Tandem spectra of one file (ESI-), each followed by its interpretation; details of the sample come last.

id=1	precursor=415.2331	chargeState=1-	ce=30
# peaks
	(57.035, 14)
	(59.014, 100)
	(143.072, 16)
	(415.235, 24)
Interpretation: Ion formula C21H35O8-; adduct and structure open. Estimated probability 0.99. tR 12.0 min.
Fragment ions: 415.235 precursor; 143.072 C7H11O3-; 59.014 C2H3O2-; 57.035 C3H5O-

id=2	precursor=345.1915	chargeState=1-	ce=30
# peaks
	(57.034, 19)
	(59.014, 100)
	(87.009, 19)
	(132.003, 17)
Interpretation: Ion formula C17H29O7-; adduct and structure open. Estimated probability 0.97. tR 12.0 min.
Fragment ions: 87.009 C3H3O3-; 59.014 C2H3O2-; 57.034 C3H5O-

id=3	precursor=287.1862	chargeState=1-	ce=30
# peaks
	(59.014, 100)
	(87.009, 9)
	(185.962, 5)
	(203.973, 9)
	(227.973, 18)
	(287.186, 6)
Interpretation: Ion formula C15H27O5-; adduct and structure open. Another ion of the same compound would help confirm this. Estimated probability 0.94. tR 12.0 min.
Fragment ions: 287.186 precursor; 87.009 C3H3O3-; 59.014 C2H3O2-

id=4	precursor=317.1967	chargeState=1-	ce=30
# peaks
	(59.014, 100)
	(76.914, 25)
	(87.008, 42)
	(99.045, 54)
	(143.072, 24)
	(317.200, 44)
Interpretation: Ion formula C16H29O6-; adduct and structure open. Estimated probability 0.98. tR 12.0 min.
Fragment ions: 317.200 precursor; 143.072 C7H11O3-; 99.045 C5H7O2-; 87.008 C3H3O3-; 59.014 C2H3O2-

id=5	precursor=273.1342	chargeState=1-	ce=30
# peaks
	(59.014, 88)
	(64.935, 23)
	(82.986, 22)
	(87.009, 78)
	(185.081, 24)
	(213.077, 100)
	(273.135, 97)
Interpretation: Ion formula C13H21O6-; adduct and structure open. Estimated probability 1.00. tR 12.0 min.
Fragment ions: 273.135 precursor; 213.077 C10H13O5- loss of C3H8O; 185.081 C9H13O4- loss of C4H8O2; 87.009 C3H3O3-; 59.014 C2H3O2-

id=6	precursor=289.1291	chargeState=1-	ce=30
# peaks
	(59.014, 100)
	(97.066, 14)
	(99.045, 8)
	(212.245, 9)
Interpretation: Ion formula C13H21O7-; adduct and structure open. Estimated probability 0.97. tR 12.0 min.
Fragment ions: 99.045 C5H7O2-; 97.066 C6H9O-; 59.014 C2H3O2-

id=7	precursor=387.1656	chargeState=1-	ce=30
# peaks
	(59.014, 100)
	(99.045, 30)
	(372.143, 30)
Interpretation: Ion formula C18H27O9-; adduct and structure open. Estimated probability 0.98. tR 12.0 min.
Fragment ions: 372.143 C17H24O9-•; 99.045 C5H7O2-; 59.014 C2H3O2-

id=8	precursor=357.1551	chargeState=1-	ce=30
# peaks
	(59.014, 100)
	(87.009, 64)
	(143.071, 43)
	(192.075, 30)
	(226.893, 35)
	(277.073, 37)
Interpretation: Ion formula C17H25O8-; adduct and structure open. Estimated probability 0.96. tR 12.0 min.
Fragment ions: 143.071 C7H11O3-; 87.009 C3H3O3-; 59.014 C2H3O2-

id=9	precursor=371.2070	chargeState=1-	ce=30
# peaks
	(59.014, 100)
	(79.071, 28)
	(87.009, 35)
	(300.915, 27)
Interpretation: Ion formula C19H31O7-; adduct and structure open. Estimated probability 0.97. tR 12.0 min.
Fragment ions: 87.009 C3H3O3-; 59.014 C2H3O2-

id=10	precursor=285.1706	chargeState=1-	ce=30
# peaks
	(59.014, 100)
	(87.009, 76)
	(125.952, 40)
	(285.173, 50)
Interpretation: Ion formula C15H25O5-; adduct and structure open. Estimated probability 0.91. tR 12.0 min.
Fragment ions: 285.173 precursor; 87.009 C3H3O3-; 59.014 C2H3O2-

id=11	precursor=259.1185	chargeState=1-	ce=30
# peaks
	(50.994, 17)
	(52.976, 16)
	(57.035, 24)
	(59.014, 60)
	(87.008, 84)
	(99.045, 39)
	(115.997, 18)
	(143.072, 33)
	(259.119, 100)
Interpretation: Ion formula C12H19O6-; adduct and structure open. Estimated probability 1.00. tR 12.1 min.
Fragment ions: 259.119 precursor; 143.072 C7H11O3-; 99.045 C5H7O2-; 87.008 C3H3O3-; 59.014 C2H3O2-; 57.035 C3H5O-

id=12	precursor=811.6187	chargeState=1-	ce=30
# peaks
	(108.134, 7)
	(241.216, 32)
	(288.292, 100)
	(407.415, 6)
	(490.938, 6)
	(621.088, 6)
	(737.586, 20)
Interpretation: No annotation. tR 12.1 min.

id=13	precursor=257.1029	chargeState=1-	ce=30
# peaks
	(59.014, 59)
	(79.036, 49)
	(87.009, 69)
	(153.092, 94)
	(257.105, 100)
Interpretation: Ion formula C12H17O6-; adduct and structure open. Estimated probability 0.97. tR 12.1 min.
Fragment ions: 257.105 precursor; 153.092 C9H13O2-; 87.009 C3H3O3-; 59.014 C2H3O2-

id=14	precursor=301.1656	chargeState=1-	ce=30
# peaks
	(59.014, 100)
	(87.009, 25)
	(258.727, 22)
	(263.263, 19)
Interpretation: Ion formula C15H25O6-; adduct and structure open. Estimated probability 0.96. tR 12.1 min.
Fragment ions: 87.009 C3H3O3-; 59.014 C2H3O2-

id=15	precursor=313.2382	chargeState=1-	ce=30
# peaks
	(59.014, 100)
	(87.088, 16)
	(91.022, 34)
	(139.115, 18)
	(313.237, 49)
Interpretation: Ion formula C18H33O4-; adduct and structure open. Estimated probability 0.93. tR 12.1 min.
Fragment ions: 313.237 precursor; 59.014 C2H3O2-

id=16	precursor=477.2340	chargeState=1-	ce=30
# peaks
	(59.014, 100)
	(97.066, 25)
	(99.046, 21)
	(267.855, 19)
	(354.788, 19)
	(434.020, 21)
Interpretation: Ion formula C22H37O11-; adduct and structure open. Estimated probability 0.96. tR 12.1 min.
Fragment ions: 99.046 C5H7O2-; 97.066 C6H9O-; 59.014 C2H3O2-

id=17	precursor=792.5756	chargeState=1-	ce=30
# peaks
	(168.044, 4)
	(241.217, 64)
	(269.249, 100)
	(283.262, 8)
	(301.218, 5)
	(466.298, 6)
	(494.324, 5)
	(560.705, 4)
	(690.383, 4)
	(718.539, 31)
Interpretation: [M+CH3COO]- of PC 15:0_17:0, C40H80NO8P (rule-based lipid annotation). The spectrum gives chain length, not branching or attachment site. tR 12.1 min.
Fragment ions: 718.539 C39H77NO8P- loss of C3H6O2; 494.324 C24H49NO7P-; 269.249 C17H33O2-; 241.217 C15H29O2-

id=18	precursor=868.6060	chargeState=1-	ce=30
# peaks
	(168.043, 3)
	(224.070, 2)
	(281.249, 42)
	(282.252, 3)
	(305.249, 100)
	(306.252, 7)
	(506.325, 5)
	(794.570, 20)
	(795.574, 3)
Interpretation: PC 18:1_20:3, C46H84NO8P, [M+CH3COO]-; phosphatidylcholine by its class-specific fragments. tR 12.1 min.
Fragment ions: 794.570 C45H81NO8P- loss of C3H6O2; 506.325 C25H49NO7P-; 305.249 C20H33O2-; 281.249 C18H33O2-

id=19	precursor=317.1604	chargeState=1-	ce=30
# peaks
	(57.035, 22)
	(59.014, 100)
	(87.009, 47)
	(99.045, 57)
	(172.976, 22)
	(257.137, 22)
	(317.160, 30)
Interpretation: Ion formula C15H25O7-; adduct and structure open. Estimated probability 0.92. tR 12.1 min.
Fragment ions: 317.160 precursor; 99.045 C5H7O2-; 87.009 C3H3O3-; 59.014 C2H3O2-; 57.035 C3H5O-

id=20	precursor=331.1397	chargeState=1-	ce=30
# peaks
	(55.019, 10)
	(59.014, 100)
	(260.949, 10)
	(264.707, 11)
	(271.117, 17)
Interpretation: Ion formula C15H23O8-; adduct and structure open. Estimated probability 0.99. tR 12.1 min.
Fragment ions: 59.014 C2H3O2-; 55.019 C3H3O-

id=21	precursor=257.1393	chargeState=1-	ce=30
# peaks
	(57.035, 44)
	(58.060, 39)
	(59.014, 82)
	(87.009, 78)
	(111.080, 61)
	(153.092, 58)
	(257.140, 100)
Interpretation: Ion formula C13H21O5-; adduct and structure open. Estimated probability 0.99. tR 12.1 min.
Fragment ions: 257.140 precursor; 153.092 C9H13O2-; 87.009 C3H3O3-; 59.014 C2H3O2-; 57.035 C3H5O-

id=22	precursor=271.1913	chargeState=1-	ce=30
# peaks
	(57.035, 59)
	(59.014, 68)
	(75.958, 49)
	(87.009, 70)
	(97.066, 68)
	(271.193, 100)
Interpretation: Ion formula C15H27O4-; adduct and structure open. Estimated probability 1.00. tR 12.1 min.
Fragment ions: 271.193 precursor; 97.066 C6H9O-; 87.009 C3H3O3-; 59.014 C2H3O2-; 57.035 C3H5O-

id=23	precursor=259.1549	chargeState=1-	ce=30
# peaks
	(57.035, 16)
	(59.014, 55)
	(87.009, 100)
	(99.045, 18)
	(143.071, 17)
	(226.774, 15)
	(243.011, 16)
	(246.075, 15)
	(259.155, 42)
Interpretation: Ion formula C13H23O5-; adduct and structure open. Estimated probability 1.00. tR 12.1 min.
Fragment ions: 259.155 precursor; 143.071 C7H11O3-; 99.045 C5H7O2-; 87.009 C3H3O3-; 59.014 C2H3O2-; 57.035 C3H5O-

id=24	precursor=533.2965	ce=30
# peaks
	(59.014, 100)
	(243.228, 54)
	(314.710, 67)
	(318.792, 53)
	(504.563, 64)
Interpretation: No annotation. tR 12.1 min.

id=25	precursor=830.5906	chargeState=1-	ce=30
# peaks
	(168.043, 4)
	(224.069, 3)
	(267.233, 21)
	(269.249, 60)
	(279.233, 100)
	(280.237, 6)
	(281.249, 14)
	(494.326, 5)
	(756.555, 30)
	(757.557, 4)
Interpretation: phosphatidylcholine; PC 17:0_18:2; C43H82NO8P; [M+CH3COO]-. tR 12.1 min.
Fragment ions: 756.555 C42H79NO8P- loss of C3H6O2; 494.326 C24H49NO7P-; 281.249 C18H33O2-; 279.233 C18H31O2-; 269.249 C17H33O2-; 267.233 C17H31O2-; 168.043 C4H11NO4P-

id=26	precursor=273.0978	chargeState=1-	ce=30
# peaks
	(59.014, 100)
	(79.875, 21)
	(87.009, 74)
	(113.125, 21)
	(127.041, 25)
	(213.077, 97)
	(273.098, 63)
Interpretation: Ion formula C12H17O7-; adduct and structure open. Estimated probability 0.99. tR 12.1 min.
Fragment ions: 273.098 precursor; 213.077 C10H13O5- loss of C2H4O2; 127.041 C6H7O3-; 87.009 C3H3O3-; 59.014 C2H3O2-

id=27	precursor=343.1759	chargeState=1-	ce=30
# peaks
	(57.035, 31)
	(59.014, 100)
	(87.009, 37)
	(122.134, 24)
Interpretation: Ion formula C17H27O7-; adduct and structure open. Estimated probability 0.99. tR 12.1 min.
Fragment ions: 87.009 C3H3O3-; 59.014 C2H3O2-; 57.035 C3H5O-

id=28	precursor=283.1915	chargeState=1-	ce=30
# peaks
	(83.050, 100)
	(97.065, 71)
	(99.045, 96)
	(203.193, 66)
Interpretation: Ion formula C16H27O4-; adduct and structure open. Estimated probability 0.92. tR 12.1 min.
Fragment ions: 99.045 C5H7O2-; 97.065 C6H9O-; 83.050 C5H7O-

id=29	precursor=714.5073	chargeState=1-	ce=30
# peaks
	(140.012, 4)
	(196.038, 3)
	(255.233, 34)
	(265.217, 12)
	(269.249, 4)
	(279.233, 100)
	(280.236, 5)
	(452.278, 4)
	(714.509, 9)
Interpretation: Lipid: PE 16:0_18:2 (C39H74NO8P, [M-H]-). tR 12.1 min.
Fragment ions: 714.509 precursor; 452.278 C21H43NO7P-; 279.233 C18H31O2-; 269.249 C17H33O2-; 265.217 C17H29O2-; 255.233 C16H31O2-

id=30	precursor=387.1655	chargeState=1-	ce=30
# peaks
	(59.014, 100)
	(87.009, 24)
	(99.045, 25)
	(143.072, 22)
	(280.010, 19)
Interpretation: Ion formula C18H27O9-; adduct and structure open. Estimated probability 0.99. tR 12.1 min.
Fragment ions: 99.045 C5H7O2-; 87.009 C3H3O3-; 59.014 C2H3O2-

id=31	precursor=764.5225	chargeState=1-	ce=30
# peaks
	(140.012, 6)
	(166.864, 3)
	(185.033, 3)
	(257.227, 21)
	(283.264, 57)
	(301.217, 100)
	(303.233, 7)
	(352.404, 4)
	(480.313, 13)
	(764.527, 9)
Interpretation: Level 3: PE 18:0_20:5 | C43H76NO8P | [M-H]-. tR 12.1 min.
Fragment ions: 764.527 precursor; 303.233 C20H31O2-; 301.217 C20H29O2-; 283.264 C18H35O2-; 257.227 C19H29-; 140.012 C2H7NO4P-

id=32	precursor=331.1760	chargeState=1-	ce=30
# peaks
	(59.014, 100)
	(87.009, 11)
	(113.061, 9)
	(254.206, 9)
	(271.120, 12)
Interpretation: Ion formula C16H27O7-; adduct and structure open. Estimated probability 0.98. tR 12.1 min.
Fragment ions: 271.120 C13H19O6- loss of C3H8O; 113.061 C6H9O2-; 87.009 C3H3O3-; 59.014 C2H3O2-

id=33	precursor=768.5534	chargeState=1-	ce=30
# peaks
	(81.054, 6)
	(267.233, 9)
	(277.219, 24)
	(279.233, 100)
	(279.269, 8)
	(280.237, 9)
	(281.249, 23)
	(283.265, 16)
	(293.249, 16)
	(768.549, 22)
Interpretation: [M-H]- of PE 38:3, C43H80NO8P. Estimated probability 0.95. tR 12.1 min.
Fragment ions: 768.549 precursor; 293.249 C19H33O2-; 283.265 C18H35O2-; 281.249 C18H33O2-; 279.269 C19H35O-; 279.233 C18H31O2-; 267.233 C17H31O2-

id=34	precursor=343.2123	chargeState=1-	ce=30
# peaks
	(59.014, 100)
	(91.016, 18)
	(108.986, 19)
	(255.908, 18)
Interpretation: Ion formula C18H31O6-; adduct and structure open. Estimated probability 0.90. tR 12.1 min.
Fragment ions: 59.014 C2H3O2-

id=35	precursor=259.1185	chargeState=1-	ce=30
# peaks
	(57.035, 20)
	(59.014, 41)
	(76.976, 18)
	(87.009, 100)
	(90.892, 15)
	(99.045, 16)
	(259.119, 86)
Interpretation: Ion formula C12H19O6-; adduct and structure open. Estimated probability 1.00. tR 12.2 min.
Fragment ions: 259.119 precursor; 99.045 C5H7O2-; 87.009 C3H3O3-; 59.014 C2H3O2-; 57.035 C3H5O-

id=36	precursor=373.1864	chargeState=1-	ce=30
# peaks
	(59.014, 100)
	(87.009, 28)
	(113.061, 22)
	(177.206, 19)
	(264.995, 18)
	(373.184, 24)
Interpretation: Ion formula C18H29O8-; adduct and structure open. Estimated probability 0.92. tR 12.2 min.
Fragment ions: 373.184 precursor; 113.061 C6H9O2-; 87.009 C3H3O3-; 59.014 C2H3O2-

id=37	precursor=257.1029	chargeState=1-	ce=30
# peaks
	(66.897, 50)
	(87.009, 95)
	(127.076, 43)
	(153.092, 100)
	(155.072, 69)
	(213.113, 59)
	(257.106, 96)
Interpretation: Ion formula C12H17O6-; adduct and structure open. Estimated probability 0.98. tR 12.2 min.
Fragment ions: 213.113 C11H17O4- loss of CO2; 153.092 C9H13O2-; 127.076 C7H11O2-; 87.009 C3H3O3-

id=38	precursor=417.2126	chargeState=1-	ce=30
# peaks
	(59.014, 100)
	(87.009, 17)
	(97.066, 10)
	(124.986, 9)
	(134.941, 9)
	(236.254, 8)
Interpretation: Ion formula C20H33O9-; adduct and structure open. Estimated probability 0.97. tR 12.2 min.
Fragment ions: 97.066 C6H9O-; 87.009 C3H3O3-; 59.014 C2H3O2-

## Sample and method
Species: Caenorhabditis elegans
Acquired on: Thermo Orbitrap ID-X Tribrid
Genotype: wild type
Material: whole worms (day 1 adults)
Medium: NGM plates with OP50, 51 mM NaCl
Time: day 1 adult
Method: negative mode lipidomics, C18
Sample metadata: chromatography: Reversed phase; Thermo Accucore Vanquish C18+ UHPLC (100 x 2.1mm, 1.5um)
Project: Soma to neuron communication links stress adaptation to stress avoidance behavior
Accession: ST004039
